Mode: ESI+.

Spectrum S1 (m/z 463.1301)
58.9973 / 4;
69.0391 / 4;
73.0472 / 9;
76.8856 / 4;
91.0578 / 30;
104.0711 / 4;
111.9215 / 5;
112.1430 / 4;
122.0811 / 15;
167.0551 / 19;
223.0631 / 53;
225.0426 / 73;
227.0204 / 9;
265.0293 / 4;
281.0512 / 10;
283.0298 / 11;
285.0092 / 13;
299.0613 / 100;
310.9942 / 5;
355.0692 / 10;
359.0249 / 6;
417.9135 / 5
Peaks explained: 355.0692 C19H10F3N2O2+, 122.0811 C4H12NO3+, 104.0711 C4H10NO2+, 91.0578 C4H11S+. Tentative composition C23H22F3N2O3S+. (p = 0.90). Eluted at 705 s.

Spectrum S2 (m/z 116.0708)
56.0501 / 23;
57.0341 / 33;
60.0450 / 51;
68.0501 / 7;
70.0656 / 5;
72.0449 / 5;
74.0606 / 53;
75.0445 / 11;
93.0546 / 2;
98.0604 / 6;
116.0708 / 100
Main product ions: 74.0606 C3H8NO+, 60.0450 C2H6NO+, 57.0341 C3H5O+. Composition C5H10NO2+; not identified further. (p = 1.00). Eluted at 707 s.

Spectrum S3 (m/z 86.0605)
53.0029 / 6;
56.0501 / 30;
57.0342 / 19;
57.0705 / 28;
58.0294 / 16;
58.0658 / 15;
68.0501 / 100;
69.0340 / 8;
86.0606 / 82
Fragment formulas: 68.0501 C4H6N+, 57.0342 C3H5O+, 56.0501 C3H6N+. Likely formula C4H7NO ([M+H]+, ion C4H8NO+). (p = 0.89). Eluted at 785 s.

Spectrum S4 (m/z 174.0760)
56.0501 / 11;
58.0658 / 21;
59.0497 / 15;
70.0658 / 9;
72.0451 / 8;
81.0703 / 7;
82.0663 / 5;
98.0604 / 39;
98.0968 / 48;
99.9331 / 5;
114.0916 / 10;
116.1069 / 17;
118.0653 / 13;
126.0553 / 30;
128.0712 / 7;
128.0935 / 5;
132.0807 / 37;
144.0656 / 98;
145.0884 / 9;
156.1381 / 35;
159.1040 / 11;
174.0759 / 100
Fragment formulas: 144.0656 C6H10NO3+, 98.0604 C5H8NO+. Composition C7H12NO4+; not identified further. (p = 0.98). Eluted at 796 s.

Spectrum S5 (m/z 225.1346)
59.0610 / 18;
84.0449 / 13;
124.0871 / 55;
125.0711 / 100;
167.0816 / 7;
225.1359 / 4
Tentative composition C10H17N4O2+. Another ion of the same compound would help confirm this. (p = 0.90). Eluted at 877 s.

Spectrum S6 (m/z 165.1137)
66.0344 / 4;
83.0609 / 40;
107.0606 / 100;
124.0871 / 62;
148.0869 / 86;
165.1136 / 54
Peaks explained: 148.0869 C8H10N3+, 124.0871 C6H10N3+, 107.0606 C6H7N2+. Composition C8H13N4+; not identified further. (p = 1.00). Eluted at 879 s.

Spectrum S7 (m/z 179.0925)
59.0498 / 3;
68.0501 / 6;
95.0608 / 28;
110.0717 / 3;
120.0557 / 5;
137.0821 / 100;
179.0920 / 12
Assigned ions: 137.0821 C6H9N4+, 95.0608 C5H7N2+. Composition C8H11N4O+; not identified further. (p = 1.00). Eluted at 960 s.

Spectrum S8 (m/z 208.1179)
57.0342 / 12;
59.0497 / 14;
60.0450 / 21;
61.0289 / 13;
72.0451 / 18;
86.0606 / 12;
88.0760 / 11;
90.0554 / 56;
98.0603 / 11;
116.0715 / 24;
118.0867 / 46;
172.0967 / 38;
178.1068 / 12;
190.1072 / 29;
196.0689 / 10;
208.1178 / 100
Assigned ions: 172.0967 C8H14NO3+, 118.0867 C5H12NO2+, 90.0554 C3H8NO2+. Composition C8H18NO5+; not identified further. (p = 1.00). Eluted at 979 s.

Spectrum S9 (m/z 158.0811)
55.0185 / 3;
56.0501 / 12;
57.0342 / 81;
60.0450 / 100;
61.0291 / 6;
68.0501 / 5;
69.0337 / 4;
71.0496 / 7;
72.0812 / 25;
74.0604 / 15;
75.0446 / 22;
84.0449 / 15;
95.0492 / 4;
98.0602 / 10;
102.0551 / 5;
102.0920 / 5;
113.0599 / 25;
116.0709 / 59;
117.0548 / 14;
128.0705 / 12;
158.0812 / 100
Assigned ions: 116.0709 C5H10NO2+, 72.0812 C4H10N+, 60.0450 C2H6NO+, 57.0342 C3H5O+. Composition C7H12NO3+; not identified further. (p = 0.99). Eluted at 982 s.

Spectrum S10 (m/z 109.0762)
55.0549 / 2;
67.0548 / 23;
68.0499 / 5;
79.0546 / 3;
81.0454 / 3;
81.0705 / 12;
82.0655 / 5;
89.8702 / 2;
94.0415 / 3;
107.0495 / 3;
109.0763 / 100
Fragment formulas: 82.0655 C5H8N+, 81.0454 C4H5N2+, 68.0499 C4H6N+, 67.0548 C5H7+, 55.0549 C4H7+. Likely formula C6H8N2 ([M+H]+, ion C6H9N2+). Class: Diazines. (p = 0.97). Eluted at 988 s.
Ranked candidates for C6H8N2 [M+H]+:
- 0.26 2,5-dimethylpyrazine, Cc1cnc(C)cn1
- 0.15 2,6-dimethylpyrazine, Cc1cncc(C)n1
- 0.07 2,3-dimethylpyrazine, Cc1nccnc1C
- 0.52 other

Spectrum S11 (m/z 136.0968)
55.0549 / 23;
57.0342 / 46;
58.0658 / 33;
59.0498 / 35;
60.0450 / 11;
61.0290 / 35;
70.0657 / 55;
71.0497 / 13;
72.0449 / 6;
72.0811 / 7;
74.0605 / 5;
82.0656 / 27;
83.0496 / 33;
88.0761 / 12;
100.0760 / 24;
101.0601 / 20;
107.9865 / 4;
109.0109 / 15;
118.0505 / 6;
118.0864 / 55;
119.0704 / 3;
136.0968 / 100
Main product ions: 118.0864 C5H12NO2+, 70.0657 C4H8N+, 61.0290 C2H5O2+, 59.0498 C3H7O+, 58.0658 C3H8N+, 57.0342 C3H5O+. Likely formula C5H13NO3 ([M+H]+, ion C5H14NO3+). (p = 0.85). Eluted at 1004 s.
Ranked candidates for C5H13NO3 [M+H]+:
- 0.08 4-aminopentane-1,2,3-triol, CC(N)C(O)C(O)CO
- 0.05 3-aminopentane-1,2,4-triol, CC(O)C(N)C(O)CO
- 0.87 other

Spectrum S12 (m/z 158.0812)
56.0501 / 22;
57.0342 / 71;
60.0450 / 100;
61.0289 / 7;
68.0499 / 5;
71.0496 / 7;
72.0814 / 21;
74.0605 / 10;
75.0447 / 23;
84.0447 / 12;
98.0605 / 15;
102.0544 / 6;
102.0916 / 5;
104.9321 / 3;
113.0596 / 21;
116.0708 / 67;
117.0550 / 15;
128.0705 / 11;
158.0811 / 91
Composition C7H12NO3+; not identified further. (p = 0.99). Eluted at 1005 s.

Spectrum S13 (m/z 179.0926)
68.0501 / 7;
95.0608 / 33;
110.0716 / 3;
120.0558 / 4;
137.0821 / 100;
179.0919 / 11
Main product ions: 137.0821 C6H9N4+, 95.0608 C5H7N2+, 68.0501 C4H6N+. Composition C8H11N4O+; not identified further. (p = 1.00). Eluted at 1005 s.

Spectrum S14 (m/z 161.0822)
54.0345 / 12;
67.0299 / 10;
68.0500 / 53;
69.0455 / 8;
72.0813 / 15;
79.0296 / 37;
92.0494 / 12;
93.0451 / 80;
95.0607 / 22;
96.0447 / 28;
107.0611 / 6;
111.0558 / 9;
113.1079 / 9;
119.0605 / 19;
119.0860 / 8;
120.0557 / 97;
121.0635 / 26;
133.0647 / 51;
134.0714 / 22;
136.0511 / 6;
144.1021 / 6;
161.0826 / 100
Fragments: 134.0714 C7H8N3+, 120.0557 C6H6N3+, 95.0607 C5H7N2+, 93.0451 C5H5N2+, 79.0296 C4H3N2+, 68.0500 C4H6N+. Composition C8H9N4+; not identified further. (p = 1.00). Eluted at 1005 s.

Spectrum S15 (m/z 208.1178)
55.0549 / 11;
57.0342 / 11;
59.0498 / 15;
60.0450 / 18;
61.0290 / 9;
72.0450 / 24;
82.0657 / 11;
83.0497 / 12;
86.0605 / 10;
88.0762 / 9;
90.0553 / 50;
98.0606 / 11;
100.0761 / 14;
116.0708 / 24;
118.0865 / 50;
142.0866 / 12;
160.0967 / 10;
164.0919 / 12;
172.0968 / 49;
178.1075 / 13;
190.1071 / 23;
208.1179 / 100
Main product ions: 172.0968 C8H14NO3+, 118.0865 C5H12NO2+, 90.0553 C3H8NO2+. Composition C8H18NO5+; not identified further. (p = 1.00). Eluted at 1006 s.

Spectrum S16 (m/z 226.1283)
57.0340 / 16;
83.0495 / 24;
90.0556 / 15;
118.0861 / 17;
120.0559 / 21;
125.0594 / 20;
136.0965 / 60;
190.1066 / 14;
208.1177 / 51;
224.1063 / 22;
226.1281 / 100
Main product ions: 208.1177 C8H18NO5+, 136.0965 C5H14NO3+, 83.0495 C5H7O+. Tentative composition C8H20NO6+. (p = 0.74). Eluted at 1022 s.
Ranked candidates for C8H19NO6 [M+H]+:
- 0.15 6-(2-hydroxyethylamino)hexane-1,2,3,4,5-pentol, OCCNCC(O)C(O)C(O)C(O)CO
- 0.85 other

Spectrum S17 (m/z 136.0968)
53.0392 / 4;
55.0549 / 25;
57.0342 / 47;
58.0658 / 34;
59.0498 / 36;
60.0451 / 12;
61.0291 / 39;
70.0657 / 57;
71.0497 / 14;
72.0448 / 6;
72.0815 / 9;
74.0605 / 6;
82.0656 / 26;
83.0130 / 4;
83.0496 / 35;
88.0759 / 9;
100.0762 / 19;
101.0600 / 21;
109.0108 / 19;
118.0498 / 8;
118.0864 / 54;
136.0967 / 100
Fragments: 118.0864 C5H12NO2+, 70.0657 C4H8N+, 61.0291 C2H5O2+, 57.0342 C3H5O+. Likely formula C5H13NO3 ([M+H]+, ion C5H14NO3+). Class: Organooxygen compounds. (p = 0.85). Eluted at 1033 s.
Ranked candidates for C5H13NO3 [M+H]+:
- 0.08 4-aminopentane-1,2,3-triol, CC(N)C(O)C(O)CO
- 0.05 3-aminopentane-1,2,4-triol, CC(O)C(N)C(O)CO
- 0.87 other

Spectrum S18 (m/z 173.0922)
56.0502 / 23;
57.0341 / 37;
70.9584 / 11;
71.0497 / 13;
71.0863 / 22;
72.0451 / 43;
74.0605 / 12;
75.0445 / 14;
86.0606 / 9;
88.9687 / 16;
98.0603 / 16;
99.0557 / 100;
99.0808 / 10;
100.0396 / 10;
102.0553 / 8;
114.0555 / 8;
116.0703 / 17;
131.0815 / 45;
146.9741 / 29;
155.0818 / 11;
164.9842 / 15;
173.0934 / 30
Fragment formulas: 131.0815 C5H11N2O2+, 99.0557 C4H7N2O+, 72.0451 C3H6NO+. Composition C7H13N2O3+; not identified further. (p = 0.95). Eluted at 1055 s.

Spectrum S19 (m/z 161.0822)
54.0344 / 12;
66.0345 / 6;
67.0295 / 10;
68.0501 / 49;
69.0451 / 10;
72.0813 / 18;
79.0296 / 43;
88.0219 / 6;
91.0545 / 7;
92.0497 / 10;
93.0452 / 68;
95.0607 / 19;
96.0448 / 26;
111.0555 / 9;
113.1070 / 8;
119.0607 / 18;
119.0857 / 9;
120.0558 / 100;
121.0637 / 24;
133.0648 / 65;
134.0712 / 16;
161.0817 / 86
Main product ions: 120.0558 C6H6N3+, 93.0452 C5H5N2+, 79.0296 C4H3N2+, 68.0501 C4H6N+. Composition C8H9N4+; not identified further. (p = 1.00). Eluted at 1055 s.

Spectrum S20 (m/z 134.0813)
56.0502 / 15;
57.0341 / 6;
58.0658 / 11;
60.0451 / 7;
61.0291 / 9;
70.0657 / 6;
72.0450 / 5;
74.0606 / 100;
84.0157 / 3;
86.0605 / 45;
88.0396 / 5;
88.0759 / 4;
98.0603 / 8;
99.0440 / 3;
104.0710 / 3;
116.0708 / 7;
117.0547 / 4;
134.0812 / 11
Fragment formulas: 86.0605 C4H8NO+, 74.0606 C3H8NO+, 58.0658 C3H8N+, 56.0502 C3H6N+. Composition C5H12NO3+; not identified further. (p = 0.99). Eluted at 1055 s.
Ranked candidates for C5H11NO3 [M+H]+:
- 0.22 3-amino-2,4-dihydroxypentanal, CC(O)C(N)C(O)C=O
- 0.06 3-amino-2,5-dihydroxypentanal, NC(CCO)C(O)C=O
- 0.05 4-amino-5-methyloxolane-2,3-diol, CC1OC(O)C(O)C1N
- 0.67 other

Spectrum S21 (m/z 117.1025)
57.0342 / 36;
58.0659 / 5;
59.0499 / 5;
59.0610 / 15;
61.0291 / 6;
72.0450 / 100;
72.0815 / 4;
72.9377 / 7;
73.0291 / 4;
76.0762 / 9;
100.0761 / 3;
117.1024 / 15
Peaks explained: 72.0450 C3H6NO+, 59.0610 C2H7N2+, 57.0342 C3H5O+. Composition C5H13N2O+; not identified further. (p = 0.99). Eluted at 1058 s.

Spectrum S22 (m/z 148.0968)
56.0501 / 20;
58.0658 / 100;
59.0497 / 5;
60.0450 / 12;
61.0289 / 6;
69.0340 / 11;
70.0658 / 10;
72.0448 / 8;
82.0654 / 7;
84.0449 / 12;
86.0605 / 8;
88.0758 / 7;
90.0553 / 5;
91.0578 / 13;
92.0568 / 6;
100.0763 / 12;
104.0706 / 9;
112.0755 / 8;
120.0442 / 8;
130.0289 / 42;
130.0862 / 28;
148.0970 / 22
Peaks explained: 130.0862 C6H12NO2+, 58.0658 C3H8N+, 56.0501 C3H6N+. Composition C6H14NO3+; not identified further. (p = 1.00). Eluted at 1058 s.

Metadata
Mass spectrometer: Q Exactive HF
Sample: run type: blank
Project: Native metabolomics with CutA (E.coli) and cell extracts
Tags: Native metabolomics, CutA
